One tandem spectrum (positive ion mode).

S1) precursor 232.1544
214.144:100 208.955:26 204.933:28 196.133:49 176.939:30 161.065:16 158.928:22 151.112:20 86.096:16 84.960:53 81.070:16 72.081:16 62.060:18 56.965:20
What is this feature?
Composition C11H22NO4+; not identified further. RT 2.6 min.
Peak assignments: 62.060: C2H8NO+; 72.081: C4H10N+; 81.070: C6H9+; 86.096: C5H12N+; 151.112: C10H15O+; 196.133: C11H18NO2+; 214.144: C11H20NO3+

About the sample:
Sample origin: Homo sapiens
Instrument: Q Exactive
Study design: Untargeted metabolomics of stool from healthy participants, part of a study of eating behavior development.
Run details: method: C18 RP-UHPLC, Q Exactive, positive mode; material: stool; extract: ethanol-water (9:1); clinical group: healthy
Data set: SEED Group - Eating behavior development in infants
Keywords: Metabolomics
